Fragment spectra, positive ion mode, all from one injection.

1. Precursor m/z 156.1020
79.0544 <7%> [C6H7+ loss of C2H7NO2] 83.0856 <100%> [C6H11+ loss of C2H3NO2] 85.1012 <7%> [C6H13+ loss of C2HNO2] 86.0601 <4%> 86.0965 <23%> 91.0542 <4%> [C7H7+ loss of CH7NO2] 93.0699 <27%> [C7H9+ loss of CH5NO2] 95.0491 <3%> [C6H7O+ loss of C2H7NO] 95.0855 <18%> [C7H11+ loss of CH3NO2] 97.0648 <8%> [C6H9O+ loss of C2H5NO] 103.0542 <3%> 110.0964 <31%> [C7H12N+ loss of CH2O2] 111.0804 <95%> [C7H11O+ loss of CH3NO] 121.0647 <14%> 128.1069 <35%> [C7H14NO+ loss of CO] 129.0909 <4%> [C7H13O2+ loss of HCN] 138.0912 <13%> [C8H12NO+ loss of H2O] 139.0752 <54%> [C8H11O2+ loss of NH3] 156.1019 <25%> [precursor]
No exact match. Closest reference: Norepinephrine, NCC(O)c1ccc(O)c(O)c1 ([M+H-H2O]+ 152.0706), shifted by +4.0313 (+H4). 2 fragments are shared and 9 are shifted. Ion formula C8H14NO2+. Treat the relationship as a lead only. It comes off at 188 s.

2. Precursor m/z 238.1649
87.0441 <1%> 89.0598 <78%> [C4H9O2+ loss of C6H15NO3] 101.0598 <1%> 107.0703 <1%> 133.0858 <100%> [C6H13O3+ loss of C4H11NO2] 174.0914 <4%> 220.1317 <2%> 221.1384 <45%> [C10H21O5+ loss of NH3] 238.1652 <8%> [precursor]
The ion is C10H24NO5+. Likely class: Organooxygen compounds. (p = 1.00). It comes off at 188 s.

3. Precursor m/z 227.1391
79.0542 <2%> 88.0757 <66%> [C4H10NO+ loss of C7H9NO2] 90.9767 <1%> 93.0699 <1%> 97.0648 <48%> [C6H9O+ loss of C5H10N2O2] 99.0439 <1%> 100.0755 <1%> 100.1120 <4%> 107.0854 <1%> 109.0649 <1%> 109.1012 <2%> 112.0756 <1%> 114.0549 <6%> [C5H8NO2+ loss of C6H11NO] 121.1011 <1%> 123.0805 <1%> 131.0815 <100%> [C5H11N2O2+ loss of C6H8O] 149.0963 <1%> 167.0704 <1%> 167.1066 <1%> 181.0859 <1%> 187.0276 <1%> 192.1101 <2%> 209.1306 <3%> 209.1651 <1%> 210.1210 <1%> 227.1396 <47%> [precursor]
Ion C11H19N2O3+, likely [M+H]+ of C11H18N2O3; structure open. (p = 0.96). It comes off at 188 s.

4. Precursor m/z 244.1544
79.0544 <4%> [C6H7+ loss of C6H15NO4] 81.0699 <2%> [C6H9+ loss of C6H13NO4] 91.0542 <3%> [C7H7+ loss of C5H15NO4] 93.0697 <2%> [C7H9+ loss of C5H13NO4] 95.0492 <4%> [C6H7O+ loss of C6H15NO3] 97.0648 <7%> [C6H9O+ loss of C6H13NO3] 107.0491 <24%> [C7H7O+ loss of C5H15NO3] 107.0855 <2%> [C8H11+ loss of C4H11NO4] 111.0439 <3%> [C6H7O2+ loss of C6H15NO2] 113.0598 <2%> [C6H9O2+ loss of C6H13NO2] 117.0697 <2%> [C9H9+ loss of C3H13NO4] 119.0856 <2%> [C9H11+ loss of C3H11NO4] 121.1010 <3%> 125.0596 <3%> [C7H9O2+ loss of C5H13NO2] 129.0697 <2%> [C10H9+ loss of C2H13NO4] 131.0855 <12%> [C10H11+ loss of C2H11NO4] 135.1167 <3%> 145.1011 <24%> [C11H13+ loss of CH9NO4] 147.0803 <3%> [C10H11O+ loss of C2H11NO3] 149.0960 <7%> [C10H13O+ loss of C2H9NO3] 155.0854 <10%> [C12H11+ loss of H11NO4] 163.0753 <2%> 163.1117 <10%> [C11H15O+ loss of CH7NO3] 167.0703 <3%> 173.0960 <30%> [C12H13O+ loss of H9NO3] 181.1228 <2%> 186.1487 <13%> 191.1065 <100%> [C12H15O2+ loss of 2 H2O + NH3] 208.1332 <6%> 209.0810 <4%> 209.1171 <45%> [C12H17O3+ loss of H2O + NH3] 226.1438 <27%> 226.1760 <2%> 227.0918 <2%> 227.1278 <3%> [C12H19O4+ loss of NH3] 244.1542 <2%> [precursor]
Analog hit: a known compound | NC(CCCCCC(=O)O)CCCCC(=O)O | [M+H]+ | delta -2.0157 | -H2. (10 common, 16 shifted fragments) Formula C12H21NO4, [M+H]+. The formula is firmer than the structure. It comes off at 193 s.

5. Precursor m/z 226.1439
79.0544 <24%> [C6H7+ loss of C6H13NO3] 81.0700 <10%> [C6H9+ loss of C6H11NO3] 85.0647 <7%> 91.0543 <11%> [C7H7+ loss of C5H13NO3] 95.0491 <15%> [C6H7O+ loss of C6H13NO2] 97.0648 <10%> [C6H9O+ loss of C6H11NO2] 99.0440 <9%> 100.0757 <7%> 105.0699 <9%> [C8H9+ loss of C4H11NO3] 107.0491 <23%> [C7H7O+ loss of C5H13NO2] 107.0855 <25%> [C8H11+ loss of C4H9NO3] 109.0650 <6%> [C7H9O+ loss of C5H11NO2] 111.0441 <19%> [C6H7O2+ loss of C6H13NO] 117.0698 <10%> [C9H9+ loss of C3H11NO3] 119.0855 <18%> [C9H11+ loss of C3H9NO3] 121.1016 <7%> 123.0805 <7%> [C8H11O+ loss of C4H9NO2] 125.0596 <16%> 128.0706 <10%> 131.0855 <26%> [C10H11+ loss of C2H9NO3] 135.1169 <14%> [C10H15+ loss of C2H5NO3] 142.0864 <8%> 145.0647 <7%> 145.1011 <53%> [C11H13+ loss of CH7NO3] 147.0802 <12%> [C10H11O+ loss of C2H9NO2] 149.0961 <30%> [C10H13O+ loss of C2H7NO2] 155.0852 <9%> [C12H11+ loss of H9NO3] 163.0756 <7%> 163.1118 <45%> [C11H15O+ loss of CH5NO2] 173.0962 <39%> [C12H13O+ loss of 2 H2O + NH3] 190.1221 <9%> 191.0706 <12%> 191.1066 <100%> [C12H15O2+ loss of H2O + NH3] 208.1334 <36%> 209.1172 <47%> [C12H17O3+ loss of NH3] 226.1426 <28%> [precursor]
Level 3: related to the [M+CH3CN+H]+ ion of a known compound, CCCCCCC(O)CC=CC(=O)O, with -CH4 (-16.0313 Da). 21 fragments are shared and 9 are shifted. So [M+CH3CN+H]+ of C10H16O3. Treat the relationship as a lead only. May be an in-source fragment of scan 4. It comes off at 194 s.

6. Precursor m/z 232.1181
84.0808 <2%> 89.0710 <2%> 99.0803 <3%> 109.0648 <3%> 111.0440 <3%> 123.0804 <9%> [C8H11O+ loss of C2H7NO4] 141.0909 <44%> [C8H13O2+ loss of C2H5NO3] 169.0859 <100%> [C9H13O3+ loss of CH5NO2] 169.1334 <13%> 172.1330 <2%> 179.1064 <1%> 187.1441 <17%> 215.0915 <35%> [C10H15O5+ loss of NH3]
The ion is C10H18NO5+. (p = 1.00). It comes off at 194 s.

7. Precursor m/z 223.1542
79.0545 <3%> 81.0701 <21%> [C6H9+ loss of C4H14O5] 83.0856 <4%> [C6H11+ loss of C4H12O5] 87.0440 <9%> [C4H7O2+ loss of C6H16O3] 89.0598 <100%> [C4H9O2+ loss of C6H14O3] 95.0492 <5%> [C6H7O+ loss of C4H16O4] 99.0439 <3%> 99.0805 <27%> [C6H11O+ loss of C4H12O4] 103.0754 <35%> [C5H11O2+ loss of C5H12O3] 107.0703 <34%> [C4H11O3+ loss of C6H12O2] 107.0855 <5%> [C8H11+ loss of C2H12O5] 111.0444 <5%> [C6H7O2+ loss of C4H16O3] 117.0909 <23%> [C6H13O2+ loss of C4H10O3] 121.0645 <8%> [C8H9O+ loss of C2H14O4] 123.0440 <4%> 131.0856 <6%> 131.1068 <4%> [C7H15O2+ loss of C3H8O3] 135.0806 <3%> 143.1067 <27%> [C8H15O2+ loss of C2H8O3] 147.1015 <9%> [C7H15O3+ loss of C3H8O2] 149.0233 <6%> 149.0961 <4%> 159.0798 <3%> 161.0962 <6%> 161.1172 <4%> [C8H17O3+ loss of C2H6O2] 163.0752 <9%> 163.1118 <5%> 165.1123 <8%> [C7H17O4+ loss of C3H6O] 176.9807 <4%> 177.0910 <7%> 181.0857 <7%> 187.1113 <3%> 205.0858 <7%> 205.1224 <5%> 205.1424 <6%> [C10H21O4+ loss of H2O] 223.1553 <7%> [precursor]
The ion is C10H23O5+. Likely class: Organooxygen compounds. (p = 1.00). It comes off at 199 s.

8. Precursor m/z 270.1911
87.0442 <1%> 89.0597 <66%> [C4H9O2+ loss of C7H19NO4] 103.0753 <100%> [C5H11O2+ from *CCOCCOC] 111.0441 <1%> 125.0231 <1%> 133.0859 <47%> [C6H13O3+ loss of C5H15NO3] 137.0597 <3%> 147.1015 <31%> [C7H15O3+ from *CCOCCOCCOC] 161.0964 <1%> 165.1124 <3%> 175.0756 <1%> 177.1122 <9%> [C8H17O4+ loss of C3H11NO2] 189.0910 <3%> 193.0864 <1%> 207.1014 <4%> 209.1385 <4%> [C9H21O5+ loss of C2H7NO] 211.0963 <1%> 217.0858 <2%> 234.1127 <2%> 235.0966 <5%> 252.1225 <2%> 253.1096 <4%> 253.1646 <73%> [C11H25O6+ loss of NH3]
C11H24O6, seen as [M+NH4]+; assigned to 2,5,8,11,14-Pentaoxahexadecan-16-ol, COCCOCCOCCOCCOCCO. Likely class: Organooxygen compounds. (p = 0.95). It comes off at 199 s.
Ranked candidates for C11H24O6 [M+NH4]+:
2,5,8,11,14-Pentaoxahexadecan-16-ol, COCCOCCOCCOCCOCCO (95%)
other (5%)

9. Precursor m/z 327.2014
87.0441 <3%> 89.0597 <100%> [C4H9O2+] 107.0705 <2%> 133.0859 <58%> [C6H13O3+ loss of C8H18O5] 177.1121 <11%> [C8H17O4+ loss of C6H14O4] 239.1491 <1%> 283.1752 <2%> 327.2019 <8%> [precursor]
The ion is C14H31O8+. Likely class: Organooxygen compounds. (p = 1.00). It comes off at 200 s.

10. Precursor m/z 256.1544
79.0544 <6%> [C6H7+ loss of C7H15NO4] 81.0701 <7%> [C6H9+ loss of C7H13NO4] 87.0442 <7%> [C4H7O2+ loss of C9H15NO2] 91.0543 <8%> [C7H7+ loss of C6H15NO4] 93.0699 <6%> [C7H9+ loss of C6H13NO4] 97.0649 <8%> [C6H9O+ loss of C7H13NO3] 100.0757 <5%> 105.0699 <5%> [C8H9+ loss of C5H13NO4] 109.0647 <11%> [C7H9O+ loss of C6H13NO3] 110.0602 <5%> 111.0440 <13%> [C6H7O2+ loss of C7H15NO2] 119.0856 <5%> [C9H11+ loss of C4H11NO4] 125.0600 <5%> [C7H9O2+ loss of C6H13NO2] 128.0705 <7%> 129.0700 <6%> [C10H9+ loss of C3H13NO4] 131.0856 <9%> [C10H11+ loss of C3H11NO4] 133.1011 <45%> [C10H13+ loss of C3H9NO4] 137.0597 <29%> [C8H9O2+ loss of C5H13NO2] 147.0803 <6%> [C10H11O+ loss of C3H11NO3] 147.1168 <8%> [C11H15+ loss of C2H7NO4] 157.1012 <38%> [C12H13+ loss of CH9NO4] 159.1168 <10%> [C12H15+ loss of CH7NO4] 161.0961 <31%> [C11H13O+ loss of C2H9NO3] 175.1118 <77%> [C12H15O+ loss of CH7NO3] 179.1067 <39%> [C11H15O2+ loss of C2H7NO2] 185.0961 <16%> [C13H13O+ loss of H9NO3] 193.1223 <74%> [C12H17O2+ loss of CH5NO2] 203.1066 <100%> [C13H15O2+ loss of 2 H2O + NH3] 220.1335 <15%> [C13H18NO2+ loss of 2 H2O] 220.1689 <6%> 221.1173 <100%> [C13H17O3+ loss of H2O + NH3] 233.0107 <42%> 238.1438 <56%> [C13H20NO3+ loss of H2O] 238.1784 <11%> 239.1278 <31%> [C13H19O4+ loss of NH3] 256.1545 <18%> [precursor]
The ion is C13H22NO4+. (p = 1.00). It comes off at 202 s.

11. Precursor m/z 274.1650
81.0700 <8%> [C6H9+ loss of C7H15NO5] 85.0649 <11%> [C5H9O+ loss of C8H15NO4] 91.0542 <7%> [C7H7+ loss of C6H17NO5] 93.0699 <11%> [C7H9+ loss of C6H15NO5] 95.0492 <10%> [C6H7O+ loss of C7H17NO4] 101.0597 <23%> [C5H9O2+ loss of C8H15NO3] 111.0441 <24%> [C6H7O2+ loss of C7H17NO3] 112.0756 <7%> [C6H10NO+ loss of C7H14O4] 113.0597 <32%> [C6H9O2+ loss of C7H15NO3] 128.1069 <19%> [C7H14NO+ loss of C6H10O4] 129.0546 <13%> [C6H9O3+ loss of C7H15NO2] 130.0862 <100%> [C6H12NO2+ loss of C7H12O3] 131.0703 <7%> [C6H11O3+ loss of C7H13NO2] 131.0853 <7%> [C10H11+ loss of C3H13NO5] 133.1011 <23%> [C10H13+ loss of C3H11NO5] 135.1167 <10%> [C10H15+ loss of C3H9NO5] 137.0596 <15%> [C8H9O2+ loss of C5H15NO3] 147.0652 <7%> [C6H11O4+ loss of C7H13NO] 147.0803 <6%> [C10H11O+ loss of C3H13NO4] 147.1167 <7%> [C11H15+ loss of C2H9NO5] 149.1325 <8%> [C11H17+ loss of C2H7NO5] 157.1012 <31%> [C12H13+ loss of CH11NO5] 159.1168 <40%> [C12H15+ loss of CH9NO5] 161.0958 <6%> [C11H13O+ loss of C2H11NO4] 175.1117 <59%> [C12H15O+ loss of CH9NO4] 177.1273 <31%> [C12H17O+ loss of CH7NO4] 185.0961 <8%> [C13H13O+ loss of H11NO4] 192.1382 <9%> [C12H18NO+ loss of CH6O4] 193.1222 <18%> [C12H17O2+ loss of CH7NO3] 194.1539 <10%> [C12H20NO+ loss of CH4O4] 203.1065 <79%> [C13H15O2+ loss of H9NO3] 220.1332 <15%> [C13H18NO2+ loss of 3 H2O] 221.1173 <29%> [C13H17O3+ loss of 2 H2O + NH3] 238.1438 <30%> [C13H20NO3+ loss of 2 H2O] 239.1279 <7%> [C13H19O4+ loss of H2O + NH3] 256.1543 <14%> [C13H22NO4+ loss of H2O]
Ion C13H24NO5+, likely [M+H]+ of C13H23NO5; structure open. (p = 0.83). It comes off at 207 s.

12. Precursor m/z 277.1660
89.1073 <1%> 97.0759 <1%> 114.1025 <29%> [C5H12N3+ loss of C9H9NO2] 115.0865 <11%> [C5H11N2O+ loss of C9H10N2O] 119.0490 <3%> [C8H7O+ loss of C6H14N4O] 131.1291 <2%> [C5H15N4+ loss of C9H6O2] 147.0439 <100%> [C9H7O2+ loss of C5H14N4] 217.1334 <15%> [C13H17N2O+ loss of CH4N2O] 218.1175 <16%> [C13H16NO2+ loss of CH5N3] 235.1438 <3%> [C13H19N2O2+ loss of CH2N2] 260.1392 <23%> [C14H18N3O2+ loss of NH3] 277.1657 <85%> [precursor]
[M+H]+ of C14H20N4O2. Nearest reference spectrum Coumaroyl agmatine, NC(N)=NCCCCNC(=O)C=Cc1ccc(O)cc1; the fit is partial, so an isomer is as likely. Class: Phenylpropanoids and polyketides > Cinnamic acids and derivatives. It comes off at 209 s.

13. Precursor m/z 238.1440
81.0701 <4%> [C6H9+ loss of C7H11NO3] 85.0285 <6%> [C4H5O2+ loss of C9H15NO] 87.0441 <3%> 91.0540 <3%> 97.0648 <7%> [C6H9O+ loss of C7H11NO2] 99.0805 <6%> [C6H11O+ loss of C7H9NO2] 105.0334 <4%> 105.0698 <4%> 107.0491 <3%> 117.0910 <97%> [C6H13O2+ loss of C7H7NO] 119.0854 <4%> 125.0599 <4%> 133.1011 <8%> [C10H13+ loss of C3H7NO3] 135.1017 <4%> [C6H15O3+ loss of C7H5N] 137.0597 <4%> [C8H9O2+ loss of C5H11NO] 147.0802 <5%> [C10H11O+ loss of C3H9NO2] 147.1170 <3%> 151.1119 <3%> 157.1011 <6%> [C12H13+ loss of CH7NO3] 160.0758 <22%> [C10H10NO+ loss of C3H10O2] 161.0962 <100%> [C11H13O+ loss of C2H7NO2] 174.0915 <15%> [C11H12NO+ loss of C2H8O2] 175.1118 <29%> [C12H15O+ loss of CH5NO2] 175.1328 <9%> 178.0860 <5%> [C10H12NO2+ loss of C3H8O] 179.0707 <4%> 179.1065 <19%> [C11H15O2+ loss of C2H5NO] 185.0961 <6%> [C13H13O+ loss of 2 H2O + NH3] 192.1017 <15%> [C11H14NO2+ loss of C2H6O] 193.1434 <96%> 202.0862 <34%> 203.1067 <32%> [C13H15O2+ loss of H2O + NH3] 220.0970 <21%> 220.1315 <7%> 221.1173 <38%> [C13H17O3+ loss of NH3] 238.1424 <34%> [precursor]
The ion is C13H20NO3+. (p = 0.97). It comes off at 210 s.

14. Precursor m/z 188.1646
76.0395 <1%> 86.0965 <15%> [C5H12N+ loss of C5H10O2] 93.0699 <2%> [C7H9+ loss of C3H13NO2] 95.0491 <1%> 100.1121 <15%> [C6H14N+ loss of C4H8O2] 107.0855 <2%> [C8H11+ loss of C2H11NO2] 111.0805 <2%> [C7H11O+ loss of C3H11NO] 132.1019 <13%> [C6H14NO2+ loss of C4H8] 135.0805 <5%> 142.1591 <32%> [C9H20N+ loss of CH2O2] 153.0911 <8%> 170.0964 <2%> 171.1016 <3%> 188.1645 <100%> [precursor]
Ion C10H22NO2+, likely [M+H]+ of C10H21NO2; structure open. Likely class: Carboxylic acids and derivatives. (p = 0.98). It comes off at 211 s.
Ranked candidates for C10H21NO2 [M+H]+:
2-(dibutylamino)acetic acid, CCCCN(CCCC)CC(=O)O (36%)
other (64%)

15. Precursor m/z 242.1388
79.0544 <8%> [C6H7+ loss of C6H13NO4] 81.0701 <5%> [C6H9+ loss of C6H11NO4] 85.0284 <5%> [C4H5O2+ loss of C8H15NO2] 91.0543 <13%> [C7H7+ loss of C5H13NO4] 95.0491 <6%> [C6H7O+ loss of C6H13NO3] 97.0647 <6%> [C6H9O+ loss of C6H11NO3] 99.0441 <10%> [C5H7O2+ loss of C7H13NO2] 105.0698 <4%> [C8H9+ loss of C4H11NO4] 107.0491 <14%> [C7H7O+ loss of C5H13NO3] 111.0440 <9%> [C6H7O2+ loss of C6H13NO2] 117.0699 <14%> [C9H9+ loss of C3H11NO4] 119.0855 <19%> [C9H11+ loss of C3H9NO4] 125.0598 <12%> [C7H9O2+ loss of C5H11NO2] 133.1011 <11%> [C10H13+ loss of C2H7NO4] 137.0960 <7%> [C9H13O+ loss of C3H7NO3] 142.0864 <9%> [C7H12NO2+ loss of C5H8O2] 143.0695 <5%> [C7H11O3+ loss of C5H9NO] 143.0856 <9%> [C11H11+ loss of CH9NO4] 147.0806 <14%> [C10H11O+ loss of C2H9NO3] 161.0961 <100%> [C11H13O+ loss of CH7NO3] 163.1116 <5%> [C11H15O+ loss of CH5NO3] 165.0909 <11%> [C10H13O2+ loss of C2H7NO2] 171.0806 <11%> [C12H11O+ loss of H9NO3] 178.1217 <5%> [C11H16NO+ loss of CH2O2 + H2O] 179.1066 <69%> [C11H15O2+ loss of CH5NO2] 181.0865 <5%> [C10H13O3+ loss of C2H7NO] 188.1065 <4%> [C12H14NO+ loss of 3 H2O] 189.0909 <94%> [C12H13O2+ loss of 2 H2O + NH3] 196.0884 <10%> 206.0783 <14%> 206.1174 <12%> [C12H16NO2+ loss of 2 H2O] 207.1017 <48%> [C12H15O3+ loss of H2O + NH3] 224.0837 <50%> 224.1281 <31%> [C12H18NO3+ loss of H2O] 225.1123 <26%> [C12H17O4+ loss of NH3] 242.1365 <21%> [precursor]
The ion is C12H20NO4+. (p = 1.00). It comes off at 212 s.

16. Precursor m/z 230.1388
79.0543 <4%> 81.0700 <6%> [C6H9+ loss of C5H11NO4] 83.0492 <1%> 89.0597 <4%> 91.0542 <12%> [C7H7+ loss of C4H13NO4] 93.0698 <4%> 95.0853 <1%> 97.0647 <1%> 105.0697 <2%> 107.0257 <7%> 107.0854 <15%> [C8H11+ loss of C3H9NO4] 111.0440 <4%> 119.0854 <5%> [C9H11+ loss of C2H9NO4] 121.1011 <25%> 123.0802 <2%> 125.0598 <1%> 125.0960 <21%> [C8H13O+ loss of C3H7NO3] 131.0854 <40%> [C10H11+ loss of CH9NO4] 133.1011 <13%> [C10H13+ loss of CH7NO4] 135.0801 <2%> 139.1116 <18%> [C9H15O+ loss of C2H5NO3] 149.0961 <42%> [C10H13O+ loss of CH7NO3] 151.0519 <3%> 151.1118 <2%> 153.0909 <64%> [C9H13O2+ loss of C2H7NO2] 166.0943 <1%> 166.1225 <4%> 167.1066 <45%> [C10H15O2+ loss of CH5NO2] 177.0909 <11%> [C11H13O2+ loss of 2 H2O + NH3] 185.1172 <1%> 194.1170 <2%> 195.1014 <100%> [C11H15O3+ loss of H2O + NH3] 212.1279 <34%> [C11H18NO3+ loss of H2O] 212.1623 <7%> 213.0896 <5%> 213.1119 <56%> [C11H17O4+ loss of NH3]
The ion is C11H20NO4+. Another ion of the same compound would help confirm this. (p = 0.97). It comes off at 216 s.

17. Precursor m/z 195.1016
79.0545 <38%> [C6H7+ loss of C5H8O3] 81.0700 <22%> [C6H9+ loss of C5H6O3] 83.0493 <30%> [C5H7O+ loss of C6H8O2] 89.0598 <100%> 91.0543 <32%> [C7H7+ loss of C4H8O3] 93.0700 <40%> [C7H9+ loss of C4H6O3] 95.0491 <25%> [C6H7O+ loss of C5H8O2] 95.0856 <25%> [C7H11+ loss of C4H4O3] 96.0887 <19%> 97.0650 <21%> [C6H9O+ loss of C5H6O2] 107.0491 <30%> [C7H7O+ loss of C4H8O2] 107.0858 <47%> [C8H11+ loss of C3H4O3] 109.0649 <29%> [C7H9O+ loss of C4H6O2] 111.0443 <43%> [C6H7O2+ loss of C5H8O] 121.1009 <41%> 123.0805 <18%> [C8H11O+ loss of C3H4O2] 124.0838 <27%> 125.0961 <23%> [C8H13O+ loss of C3H2O2] 131.0854 <73%> [C10H11+ loss of CH2O2 + H2O] 133.0860 <20%> 135.0442 <71%> [C8H7O2+ loss of C3H8O] 135.0803 <68%> [C9H11O+ loss of C2H4O2] 136.0475 <79%> 137.0599 <34%> [C8H9O2+ loss of C3H6O] 138.0663 <80%> 143.0356 <23%> 149.0598 <32%> [C9H9O2+ loss of C2H6O] 149.0963 <73%> [C10H13O+ loss of CH2O2] 152.0412 <22%> 153.0912 <39%> [C9H13O2+ loss of C2H2O] 159.0803 <18%> [C11H11O+ loss of 2 H2O] 163.0387 <24%> 167.1069 <29%> [C10H15O2+ loss of CO] 177.0540 <17%> 177.0903 <70%> [C11H13O2+ loss of H2O] 195.1019 <73%> [precursor]
The ion is C11H15O3+. (p = 1.00) Possibly an in-source product of scan 16. It comes off at 217 s.

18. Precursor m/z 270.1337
79.0543 <4%> 81.0700 <7%> [C6H9+ loss of C7H11NO5] 93.0698 <7%> [C7H9+ loss of C6H11NO5] 99.0442 <4%> 101.0234 <6%> [C4H5O3+ loss of C9H15NO2] 109.0648 <32%> [C7H9O+ loss of C6H11NO4] 111.0442 <8%> [C6H7O2+ loss of C7H13NO3] 111.0803 <8%> [C7H11O+ loss of C6H9NO4] 113.0596 <20%> [C6H9O2+ loss of C7H11NO3] 114.0549 <6%> [C5H8NO2+ loss of C8H12O3] 123.0440 <4%> [C7H7O2+ loss of C6H13NO3] 125.0233 <27%> [C6H5O3+ loss of C7H15NO2] 126.0914 <11%> [C7H12NO+ loss of C6H8O4] 128.0708 <5%> [C6H10NO2+ loss of C7H10O3] 135.0805 <8%> [C9H11O+ loss of C4H9NO4] 136.0757 <9%> [C8H10NO+ loss of C5H10O4] 137.0597 <100%> [C8H9O2+ loss of C5H11NO3] 139.0389 <10%> [C7H7O3+ loss of C6H13NO2] 141.0546 <4%> 153.0909 <11%> [C9H13O2+ loss of C4H7NO3] 154.0862 <19%> [C8H12NO2+ loss of C5H8O3] 155.0702 <4%> 174.0916 <4%> 175.0753 <6%> [C11H11O2+ loss of C2H9NO3] 189.0910 <19%> [C12H13O2+ loss of CH7NO3] 193.0860 <7%> [C11H13O3+ loss of C2H7NO2] 206.1176 <7%> [C12H16NO2+ loss of CH2O2 + H2O] 207.1017 <19%> [C12H15O3+ loss of CH5NO2] 208.1049 <9%> 216.1020 <9%> [C13H14NO2+ loss of 3 H2O] 217.0860 <19%> [C13H13O3+ loss of 2 H2O + NH3] 234.1125 <33%> [C13H16NO3+ loss of 2 H2O] 235.0965 <34%> [C13H15O4+ loss of H2O + NH3] 252.1231 <41%> [C13H18NO4+ loss of H2O] 253.1070 <15%> [C13H17O5+ loss of NH3] 270.1336 <23%> [precursor]
The ion is C13H20NO5+. (p = 0.97). It comes off at 218 s.

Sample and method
Source given for the study: environmental samples
MS platform: Q Exactive
Preparation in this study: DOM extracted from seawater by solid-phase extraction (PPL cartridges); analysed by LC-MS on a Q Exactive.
This injection: material: coral reef seawater dissolved organic matter; method: Q Exactive LC-MS; setting: coral reef; extract: solid-phase extraction (PPL)
Title: DOM - Curacao Coral Reef
Keywords: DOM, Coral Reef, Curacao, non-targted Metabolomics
